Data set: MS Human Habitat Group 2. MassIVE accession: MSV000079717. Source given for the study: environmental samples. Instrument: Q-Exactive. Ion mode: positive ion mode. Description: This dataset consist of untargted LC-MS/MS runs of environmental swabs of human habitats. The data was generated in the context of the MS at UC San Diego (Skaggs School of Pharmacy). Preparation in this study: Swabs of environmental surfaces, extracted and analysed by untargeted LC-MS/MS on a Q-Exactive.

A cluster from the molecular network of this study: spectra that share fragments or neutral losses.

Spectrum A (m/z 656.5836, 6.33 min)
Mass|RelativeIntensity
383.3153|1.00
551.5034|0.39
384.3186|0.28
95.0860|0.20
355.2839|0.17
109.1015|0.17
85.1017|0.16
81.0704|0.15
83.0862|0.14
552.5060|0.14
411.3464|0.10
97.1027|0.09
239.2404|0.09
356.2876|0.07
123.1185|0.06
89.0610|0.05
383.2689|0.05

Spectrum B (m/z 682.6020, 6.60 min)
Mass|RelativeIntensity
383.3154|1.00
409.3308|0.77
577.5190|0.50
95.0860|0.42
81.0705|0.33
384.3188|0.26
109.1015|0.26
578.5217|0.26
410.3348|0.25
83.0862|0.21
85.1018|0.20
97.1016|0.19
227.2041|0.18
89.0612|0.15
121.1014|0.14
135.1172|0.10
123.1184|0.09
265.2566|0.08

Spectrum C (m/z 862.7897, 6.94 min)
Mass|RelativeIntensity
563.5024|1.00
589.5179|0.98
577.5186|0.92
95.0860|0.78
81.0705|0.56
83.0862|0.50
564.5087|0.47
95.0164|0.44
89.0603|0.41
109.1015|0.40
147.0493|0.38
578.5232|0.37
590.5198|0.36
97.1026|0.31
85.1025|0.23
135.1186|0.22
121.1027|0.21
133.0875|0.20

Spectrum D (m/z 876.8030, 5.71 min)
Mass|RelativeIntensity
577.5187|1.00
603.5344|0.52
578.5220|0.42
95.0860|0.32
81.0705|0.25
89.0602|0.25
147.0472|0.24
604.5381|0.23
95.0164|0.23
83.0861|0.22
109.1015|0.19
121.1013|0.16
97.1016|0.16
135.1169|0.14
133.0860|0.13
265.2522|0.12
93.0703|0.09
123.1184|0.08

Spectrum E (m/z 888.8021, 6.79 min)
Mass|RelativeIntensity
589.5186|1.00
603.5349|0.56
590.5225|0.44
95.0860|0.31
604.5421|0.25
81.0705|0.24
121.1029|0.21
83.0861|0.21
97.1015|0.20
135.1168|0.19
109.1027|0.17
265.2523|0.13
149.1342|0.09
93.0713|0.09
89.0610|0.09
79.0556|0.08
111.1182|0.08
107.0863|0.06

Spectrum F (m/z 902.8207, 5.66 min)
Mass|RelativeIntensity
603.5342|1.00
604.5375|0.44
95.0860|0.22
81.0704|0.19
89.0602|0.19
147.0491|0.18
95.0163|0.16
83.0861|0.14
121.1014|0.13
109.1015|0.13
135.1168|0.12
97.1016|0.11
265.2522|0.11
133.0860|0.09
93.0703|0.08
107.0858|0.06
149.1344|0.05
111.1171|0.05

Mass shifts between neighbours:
D - C: 14.0132 (+CH2)
C - B: 180.1877 (+C13H24)
F - D: 26.0177 (+C2H2)
E - D: 11.9991 (+C)
B - A: 26.0184 (+C2H2)

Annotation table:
C: Level 3: TG 51:2 | C54H100O6 | [M+NH4]+.
D: Level 3: TG 52:2 | C55H102O6 | [M+NH4]+.
B: C41H80NO6+; most likely C41H76O6 as [M+NH4]+. No structure assigned. Class: Glycerolipids.
F: Level 3: TG 54:3 | C57H104O6 | [M+NH4]+.
E: Lipid: TG 53:3 (C56H102O6, [M+NH4]+).
A: C39H78NO6+; most likely C39H74O6 as [M+NH4]+. No structure assigned. Class: Glycerolipids.
